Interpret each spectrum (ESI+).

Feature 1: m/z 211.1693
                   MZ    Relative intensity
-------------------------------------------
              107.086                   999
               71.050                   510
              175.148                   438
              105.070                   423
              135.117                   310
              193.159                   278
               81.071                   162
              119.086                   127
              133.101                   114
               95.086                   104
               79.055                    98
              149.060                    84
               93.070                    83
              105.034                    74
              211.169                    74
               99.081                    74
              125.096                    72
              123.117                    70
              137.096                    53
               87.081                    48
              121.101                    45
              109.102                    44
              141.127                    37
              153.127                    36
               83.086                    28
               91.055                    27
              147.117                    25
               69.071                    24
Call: Likely formula C13H22O2 ([M+H]+, ion C13H23O2+). Elutes at 119 s.
Candidates for C13H22O2 [M+H]+, with the chance of each: CC(=O)CCC=C(C)CCC(=O)C(C)C (in silico): 0.09 | C=C1CCC(O)C(C)(C)C1CCC(C)=O: 0.07 | 4-(4-hydroxy-2,6,6-trimethylcyclohexen-1-yl)butan-2-one, CC(=O)CCC1=C(C)CC(O)CC1(C)C: 0.04 | other: 0.80
Peaks: 71.050 C4H7O+ | 79.055 C6H7+ | 81.071 C6H9+ | 87.081 C5H11O+ | 93.070 C7H9+ | 95.086 C7H11+ | 99.081 C6H11O+ | 105.070 C8H9+ | 107.086 C8H11+ | 109.102 C8H13+ | 121.101 C9H13+ (C4H10O2 lost) | 123.117 C9H15+ (C4H8O2 lost) | 125.096 C8H13O+ (C5H10O lost) | 133.101 C10H13+ (C3H10O2 lost) | 135.117 C10H15+ (C3H8O2 lost) | 137.096 C9H13O+ (C4H10O lost) | 175.148 C13H19+ (2 H2O lost) | 193.159 C13H21O+ (H2O lost) | 211.169 precursor

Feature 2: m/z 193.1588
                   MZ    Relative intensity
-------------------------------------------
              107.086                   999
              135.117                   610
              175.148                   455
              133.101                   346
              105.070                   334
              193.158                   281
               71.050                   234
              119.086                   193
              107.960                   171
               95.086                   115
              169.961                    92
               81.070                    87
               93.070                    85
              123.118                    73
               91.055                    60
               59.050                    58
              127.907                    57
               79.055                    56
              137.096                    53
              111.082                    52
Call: Composition C13H21O+; not identified further. Possibly an in-source product of scan 1. Elutes at 119 s.
Peaks: 59.050 C3H7O+ | 71.050 C4H7O+ | 79.055 C6H7+ | 81.070 C6H9+ | 91.055 C7H7+ | 93.070 C7H9+ | 95.086 C7H11+ (C6H10O lost) | 105.070 C8H9+ (C5H12O lost) | 107.086 C8H11+ (C5H10O lost) | 111.082 C7H11O+ (C6H10 lost) | 119.086 C9H11+ (C4H10O lost) | 123.118 C9H15+ (C4H6O lost) | 133.101 C10H13+ (C3H8O lost) | 135.117 C10H15+ (C3H6O lost) | 137.096 C9H13O+ (C4H8 lost) | 175.148 C13H19+ (H2O lost) | 193.158 precursor

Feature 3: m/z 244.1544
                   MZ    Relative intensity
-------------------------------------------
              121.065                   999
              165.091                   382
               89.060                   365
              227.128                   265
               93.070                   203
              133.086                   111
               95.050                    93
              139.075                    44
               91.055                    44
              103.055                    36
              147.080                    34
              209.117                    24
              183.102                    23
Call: Composition C12H22NO4+; not identified further. Likely class: Phenol ethers. Elutes at 122 s.
Peaks: 89.060 C4H9O2+ | 91.055 C7H7+ | 93.070 C7H9+ | 95.050 C6H7O+ | 121.065 C8H9O+ | 133.086 C6H13O3+ | 139.075 C8H11O2+ | 165.091 C10H13O2+ (C2H9NO2 lost) | 227.128 C12H19O4+ (NH3 lost)

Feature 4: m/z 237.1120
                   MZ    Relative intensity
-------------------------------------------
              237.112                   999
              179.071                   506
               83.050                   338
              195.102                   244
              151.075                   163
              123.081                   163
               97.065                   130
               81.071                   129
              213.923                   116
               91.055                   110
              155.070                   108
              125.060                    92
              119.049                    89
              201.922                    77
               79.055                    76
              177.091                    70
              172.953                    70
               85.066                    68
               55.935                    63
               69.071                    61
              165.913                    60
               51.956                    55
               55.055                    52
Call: Likely formula C13H16O4 ([M+H]+, ion C13H17O4+). Likely class: Pyrans. Elutes at 131 s.
Peaks: 55.055 C4H7+ | 69.071 C5H9+ | 79.055 C6H7+ | 81.071 C6H9+ | 83.050 C5H7O+ | 85.066 C5H9O+ | 91.055 C7H7+ | 97.065 C6H9O+ | 119.049 C8H7O+ | 123.081 C8H11O+ | 125.060 C7H9O2+ | 151.075 C9H11O2+ (C4H6O2 lost) | 155.070 C8H11O3+ (C5H6O lost) | 177.091 C11H13O2+ (C2H4O2 lost) | 179.071 C10H11O3+ (C3H6O lost) | 195.102 C11H15O3+ (C2H2O lost) | 237.112 precursor

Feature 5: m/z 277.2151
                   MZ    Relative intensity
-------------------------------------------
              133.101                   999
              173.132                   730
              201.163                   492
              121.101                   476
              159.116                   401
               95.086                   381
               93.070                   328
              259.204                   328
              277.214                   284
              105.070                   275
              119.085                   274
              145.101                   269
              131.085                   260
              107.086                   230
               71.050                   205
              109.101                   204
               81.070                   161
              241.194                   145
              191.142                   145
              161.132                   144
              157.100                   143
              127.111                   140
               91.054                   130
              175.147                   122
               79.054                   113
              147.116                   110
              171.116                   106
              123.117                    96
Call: Composition C18H29O2+; not identified further. Elutes at 135 s.
Peaks: 71.050 C4H7O+ | 79.054 C6H7+ | 81.070 C6H9+ | 91.054 C7H7+ | 93.070 C7H9+ | 95.086 C7H11+ | 105.070 C8H9+ | 107.086 C8H11+ | 109.101 C8H13+ | 119.085 C9H11+ | 121.101 C9H13+ | 123.117 C9H15+ | 127.111 C8H15O+ | 131.085 C10H11+ | 133.101 C10H13+ | 145.101 C11H13+ | 147.116 C11H15+ | 161.132 C12H17+ | 173.132 C13H17+ | 241.194 C18H25+ (2 H2O lost) | 277.214 precursor

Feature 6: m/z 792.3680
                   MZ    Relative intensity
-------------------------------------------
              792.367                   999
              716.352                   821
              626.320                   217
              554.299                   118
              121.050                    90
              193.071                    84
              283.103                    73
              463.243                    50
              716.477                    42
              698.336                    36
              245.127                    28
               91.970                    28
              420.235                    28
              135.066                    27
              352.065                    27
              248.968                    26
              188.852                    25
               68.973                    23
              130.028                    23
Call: No annotation. Elutes at 145 s.

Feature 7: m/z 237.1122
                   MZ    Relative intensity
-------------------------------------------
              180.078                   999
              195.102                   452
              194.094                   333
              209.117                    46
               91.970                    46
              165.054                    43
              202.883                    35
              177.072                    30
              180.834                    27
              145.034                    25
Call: Composition C13H17O4+; not identified further. Elutes at 155 s.
Peaks: 165.054 C9H9O3+ (C4H8O lost) | 180.078 C10H12O3+• | 194.094 C11H14O3+• | 195.102 C11H15O3+ (C2H2O lost) | 209.117 C12H17O3+ (CO lost)

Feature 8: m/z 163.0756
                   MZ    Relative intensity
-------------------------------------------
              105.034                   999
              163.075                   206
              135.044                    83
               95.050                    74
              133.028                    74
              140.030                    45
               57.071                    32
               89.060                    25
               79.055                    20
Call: Composition C10H11O2+; not identified further. May be an in-source fragment. Elutes at 158 s.
Peaks: 95.050 C6H7O+ (C4H4O lost) | 105.034 C7H5O+ (C3H6O lost) | 133.028 C8H5O2+ (C2H6 lost) | 135.044 C8H7O2+ (C2H4 lost) | 163.075 precursor

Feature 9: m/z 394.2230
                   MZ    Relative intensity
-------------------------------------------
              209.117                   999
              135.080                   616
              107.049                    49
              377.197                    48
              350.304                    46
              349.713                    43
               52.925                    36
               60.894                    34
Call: Bisphenol A bis(2,3-dihydroxypropyl) ether, CC(C)(c1ccc(OCC(O)CO)cc1)c1ccc(OCC(O)CO)cc1; C21H28O6, [M+NH4]+. No standard was run. Likely class: Benzene and substituted derivatives. Elutes at 158 s.
Candidates for C21H28O6 [M+NH4]+, with the chance of each: Bisphenol A bis(2,3-dihydroxypropyl) ether, CC(C)(c1ccc(OCC(O)CO)cc1)c1ccc(OCC(O)CO)cc1: 0.93 | other: 0.07
Peaks: 107.049 C7H7O+ | 135.080 C9H11O+ | 209.117 C12H17O3+ (piece *C(C)(C)c1ccc(OCC(O)CO)cc1) | 377.197 C21H29O6+ (NH3 lost)

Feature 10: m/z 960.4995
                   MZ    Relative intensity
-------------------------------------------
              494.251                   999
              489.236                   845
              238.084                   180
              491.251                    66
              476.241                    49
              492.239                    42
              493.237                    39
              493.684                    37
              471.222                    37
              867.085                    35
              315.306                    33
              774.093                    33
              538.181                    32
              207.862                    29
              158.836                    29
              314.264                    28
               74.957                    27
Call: Unassigned. Elutes at 164 s.

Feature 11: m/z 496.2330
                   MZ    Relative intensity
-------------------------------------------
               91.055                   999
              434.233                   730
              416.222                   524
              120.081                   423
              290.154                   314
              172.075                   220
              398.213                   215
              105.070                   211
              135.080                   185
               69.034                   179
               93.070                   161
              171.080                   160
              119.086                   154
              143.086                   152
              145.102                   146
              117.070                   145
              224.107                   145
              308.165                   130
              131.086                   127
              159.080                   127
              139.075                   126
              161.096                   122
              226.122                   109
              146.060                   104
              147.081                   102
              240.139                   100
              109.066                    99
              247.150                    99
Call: Tentative: Cytochalasine (C28H33NO7, [M+H]+), CC1CC=CC2C3OC3(C)C(C)C3C(Cc4ccccc4)N=C(O)C23OC(=O)OC=CC(C)(O)C1=O, or a close isomer. Compound class: Alkaloids and derivatives > Cytochalasans. Elutes at 177 s.
Peaks: 91.055 C7H7+ | 93.070 C7H9+ | 105.070 C8H9+ | 117.070 C9H9+ | 119.086 C9H11+ | 120.081 C8H10N+ | 131.086 C10H11+ | 135.080 C9H11O+ | 143.086 C11H11+ | 145.102 C11H13+ | 146.060 C9H8NO+ | 147.081 C10H11O+ | 159.080 C11H11O+ | 161.096 C11H13O+ | 172.075 C11H10NO+ | 226.122 C15H16NO+ | 240.139 C16H18NO+ | 247.150 C19H19+ | 290.154 C20H20NO+ | 308.165 C20H22NO2+ | 398.213 C27H28NO2+ (CH6O5 lost) | 416.222 C27H30NO3+ (CH4O4 lost) | 434.233 C27H32NO4+ (CH2O3 lost)

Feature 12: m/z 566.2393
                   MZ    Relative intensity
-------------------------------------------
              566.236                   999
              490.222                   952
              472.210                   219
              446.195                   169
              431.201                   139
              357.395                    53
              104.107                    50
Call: Unassigned. Elutes at 184 s.

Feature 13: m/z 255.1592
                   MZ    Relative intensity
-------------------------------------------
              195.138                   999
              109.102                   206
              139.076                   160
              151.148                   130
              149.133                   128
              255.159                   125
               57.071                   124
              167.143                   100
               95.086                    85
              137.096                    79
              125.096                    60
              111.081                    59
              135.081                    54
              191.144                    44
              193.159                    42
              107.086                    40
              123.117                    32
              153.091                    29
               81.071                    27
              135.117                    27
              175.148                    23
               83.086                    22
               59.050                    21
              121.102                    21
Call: Composition C14H23O4+; not identified further. Elutes at 185 s.
Peaks: 57.071 C4H9+ | 95.086 C7H11+ | 109.102 C8H13+ | 111.081 C7H11O+ | 125.096 C8H13O+ | 135.081 C9H11O+ | 137.096 C9H13O+ | 139.076 C8H11O2+ | 149.133 C11H17+ | 151.148 C11H19+ | 167.143 C11H19O+ (C3H4O3 lost) | 191.144 C13H19O+ (CH2O2 + H2O lost) | 193.159 C13H21O+ (CH2O3 lost) | 195.138 C12H19O2+ (C2H4O2 lost) | 255.159 precursor

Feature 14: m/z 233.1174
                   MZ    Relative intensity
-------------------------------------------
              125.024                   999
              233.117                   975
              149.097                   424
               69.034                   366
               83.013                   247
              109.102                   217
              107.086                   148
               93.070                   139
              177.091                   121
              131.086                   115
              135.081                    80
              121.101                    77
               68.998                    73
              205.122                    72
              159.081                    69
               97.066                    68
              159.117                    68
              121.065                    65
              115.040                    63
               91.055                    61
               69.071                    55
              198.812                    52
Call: Composition C14H17O3+; not identified further. Elutes at 195 s.
Peaks: 68.998 C3HO2+ | 69.034 C4H5O+ | 69.071 C5H9+ | 83.013 C4H3O2+ | 91.055 C7H7+ | 93.070 C7H9+ | 97.066 C6H9O+ | 107.086 C8H11+ | 109.102 C8H13+ | 115.040 C5H7O3+ | 121.065 C8H9O+ | 121.101 C9H13+ | 125.024 C6H5O3+ | 131.086 C10H11+ | 135.081 C9H11O+ (C5H6O2 lost) | 149.097 C10H13O+ (C4H4O2 lost) | 159.081 C11H11O+ (C3H6O2 lost) | 159.117 C12H15+ (C2H2O3 lost) | 177.091 C11H13O2+ (C3H4O lost) | 205.122 C13H17O2+ (CO lost) | 233.117 precursor

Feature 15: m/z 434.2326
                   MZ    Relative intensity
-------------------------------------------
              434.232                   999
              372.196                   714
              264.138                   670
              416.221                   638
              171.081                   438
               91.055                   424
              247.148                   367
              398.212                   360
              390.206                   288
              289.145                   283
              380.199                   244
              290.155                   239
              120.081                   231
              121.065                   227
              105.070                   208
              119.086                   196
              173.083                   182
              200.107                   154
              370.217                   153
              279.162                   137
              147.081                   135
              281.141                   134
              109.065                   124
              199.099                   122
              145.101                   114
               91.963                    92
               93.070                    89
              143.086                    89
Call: Composition C27H32NO4+; not identified further. Elutes at 200 s.
Peaks: 91.055 C7H7+ | 93.070 C7H9+ | 105.070 C8H9+ | 109.065 C7H9O+ | 119.086 C9H11+ | 120.081 C8H10N+ | 121.065 C8H9O+ | 143.086 C11H11+ | 145.101 C11H13+ | 147.081 C10H11O+ | 171.081 C12H11O+ | 173.083 C11H11NO+• | 199.099 C13H13NO+• | 200.107 C13H14NO+ | 247.148 C19H19+ | 264.138 C18H18NO+ | 279.162 C19H21NO+• | 281.141 C18H19NO2+• | 289.145 C17H21O4+ | 290.155 C20H20NO+ | 370.217 C26H28NO+ (CH2O2 + H2O lost) | 372.196 C25H26NO2+ (C2H6O2 lost) | 390.206 C25H28NO3+ (C2H4O lost) | 398.212 C27H28NO2+ (2 H2O lost) | 416.221 C27H30NO3+ (H2O lost) | 434.232 precursor

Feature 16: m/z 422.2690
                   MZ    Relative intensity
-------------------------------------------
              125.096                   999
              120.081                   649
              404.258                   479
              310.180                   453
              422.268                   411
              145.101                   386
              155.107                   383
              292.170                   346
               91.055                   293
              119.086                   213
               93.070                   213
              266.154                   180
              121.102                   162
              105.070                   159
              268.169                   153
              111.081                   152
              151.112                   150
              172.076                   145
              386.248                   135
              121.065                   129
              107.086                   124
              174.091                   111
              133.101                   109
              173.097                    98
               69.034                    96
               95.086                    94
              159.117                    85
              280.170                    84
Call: Composition C27H36NO3+; not identified further. Elutes at 208 s.
Peaks: 69.034 C4H5O+ | 91.055 C7H7+ | 93.070 C7H9+ | 95.086 C7H11+ | 105.070 C8H9+ | 107.086 C8H11+ | 111.081 C7H11O+ | 119.086 C9H11+ | 120.081 C8H10N+ | 121.065 C8H9O+ | 121.102 C9H13+ | 125.096 C8H13O+ | 133.101 C10H13+ | 145.101 C11H13+ | 151.112 C10H15O+ | 155.107 C9H15O2+ | 159.117 C12H15+ | 172.076 C11H10NO+ | 173.097 C12H13O+ | 174.091 C11H12NO+ | 266.154 C18H20NO+ | 268.169 C18H22NO+ | 280.170 C19H22NO+ | 292.170 C20H22NO+ | 310.180 C20H24NO2+ | 386.248 C27H32NO+ (2 H2O lost) | 404.258 C27H34NO2+ (H2O lost) | 422.268 precursor

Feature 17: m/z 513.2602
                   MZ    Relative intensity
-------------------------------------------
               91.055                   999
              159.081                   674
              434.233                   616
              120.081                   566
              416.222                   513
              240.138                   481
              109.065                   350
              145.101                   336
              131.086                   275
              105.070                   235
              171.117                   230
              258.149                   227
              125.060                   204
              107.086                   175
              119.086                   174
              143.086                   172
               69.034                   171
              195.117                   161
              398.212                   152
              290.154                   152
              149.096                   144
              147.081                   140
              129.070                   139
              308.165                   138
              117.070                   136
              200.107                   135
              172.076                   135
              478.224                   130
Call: Formula C28H33NO7, ion [M+NH4]+. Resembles Cytochalasine (CC1CC=CC2C3OC3(C)C(C)C3C(Cc4ccccc4)N=C(O)C23OC(=O)OC=CC(C)(O)C1=O) but not peak for peak; possibly an isomer. Class: Alkaloids and derivatives > Cytochalasans. Elutes at 218 s.
Peaks: 69.034 C4H5O+ | 91.055 C7H7+ | 105.070 C8H9+ | 107.086 C8H11+ | 117.070 C9H9+ | 119.086 C9H11+ | 120.081 C8H10N+ | 125.060 C7H9O2+ | 129.070 C10H9+ | 131.086 C10H11+ | 143.086 C11H11+ | 145.101 C11H13+ | 159.081 C11H11O+ | 171.117 C13H15+ | 172.076 C11H10NO+ | 195.117 C15H15+ | 240.138 C16H18NO+ | 258.149 C16H20NO2+ | 290.154 C20H20NO+ | 308.165 C20H22NO2+ | 398.212 C27H28NO2+ | 416.222 C27H30NO3+ (CH7NO4 lost) | 434.233 C27H32NO4+ (CH5NO3 lost) | 478.224 C28H32NO6+ (H2O + NH3 lost)

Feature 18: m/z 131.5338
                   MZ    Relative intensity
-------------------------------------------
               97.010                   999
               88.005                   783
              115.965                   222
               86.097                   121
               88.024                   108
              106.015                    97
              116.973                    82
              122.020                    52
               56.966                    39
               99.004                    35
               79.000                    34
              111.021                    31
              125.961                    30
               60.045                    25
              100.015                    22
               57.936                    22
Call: Not annotated. Elutes at 223 s.

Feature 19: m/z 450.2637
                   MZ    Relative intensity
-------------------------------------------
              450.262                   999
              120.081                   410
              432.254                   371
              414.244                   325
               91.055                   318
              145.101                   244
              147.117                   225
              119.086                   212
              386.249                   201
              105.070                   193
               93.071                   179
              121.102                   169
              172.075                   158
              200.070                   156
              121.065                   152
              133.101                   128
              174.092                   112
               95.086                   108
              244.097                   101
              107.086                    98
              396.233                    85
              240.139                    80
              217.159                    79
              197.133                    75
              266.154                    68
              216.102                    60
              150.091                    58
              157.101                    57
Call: Composition C28H36NO4+; not identified further. Elutes at 233 s.
Peaks: 91.055 C7H7+ | 93.071 C7H9+ | 95.086 C7H11+ | 105.070 C8H9+ | 107.086 C8H11+ | 119.086 C9H11+ | 120.081 C8H10N+ | 121.065 C8H9O+ | 121.102 C9H13+ | 133.101 C10H13+ | 145.101 C11H13+ | 147.117 C11H15+ | 150.091 C9H12NO+ | 157.101 C12H13+ | 172.075 C11H10NO+ | 174.092 C11H12NO+ | 197.133 C15H17+ | 200.070 C12H10NO2+ | 216.102 C13H14NO2+ | 217.159 C15H21O+ | 240.139 C16H18NO+ | 244.097 C14H14NO3+ | 266.154 C18H20NO+ | 386.249 C27H32NO+ (CH2O2 + H2O lost) | 396.233 C28H30NO+ (3 H2O lost) | 414.244 C28H32NO2+ (2 H2O lost) | 432.254 C28H34NO3+ (H2O lost) | 450.262 precursor

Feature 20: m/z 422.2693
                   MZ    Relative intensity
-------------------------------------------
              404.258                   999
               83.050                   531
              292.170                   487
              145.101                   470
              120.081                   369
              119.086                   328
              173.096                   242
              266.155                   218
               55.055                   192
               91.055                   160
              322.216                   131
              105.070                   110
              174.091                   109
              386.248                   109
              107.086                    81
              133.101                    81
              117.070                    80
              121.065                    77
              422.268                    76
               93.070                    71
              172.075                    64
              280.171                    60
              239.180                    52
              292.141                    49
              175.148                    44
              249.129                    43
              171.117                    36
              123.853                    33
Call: Composition C27H36NO3+; not identified further. May be an in-source fragment. Elutes at 234 s.
Peaks: 55.055 C4H7+ | 83.050 C5H7O+ | 91.055 C7H7+ | 93.070 C7H9+ | 105.070 C8H9+ | 107.086 C8H11+ | 117.070 C9H9+ | 119.086 C9H11+ | 120.081 C8H10N+ | 121.065 C8H9O+ | 133.101 C10H13+ | 145.101 C11H13+ | 172.075 C11H10NO+ | 173.096 C12H13O+ | 174.091 C11H12NO+ | 175.148 C13H19+ | 239.180 C18H23+ | 249.129 C18H17O+ | 266.155 C18H20NO+ | 280.171 C19H22NO+ | 292.170 C20H22NO+ | 322.216 C22H28NO+ | 386.248 C27H32NO+ (2 H2O lost) | 404.258 C27H34NO2+ (H2O lost) | 422.268 precursor

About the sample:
Sample origin: Solanum tuberosum
Acquired on: Orbitrap
Run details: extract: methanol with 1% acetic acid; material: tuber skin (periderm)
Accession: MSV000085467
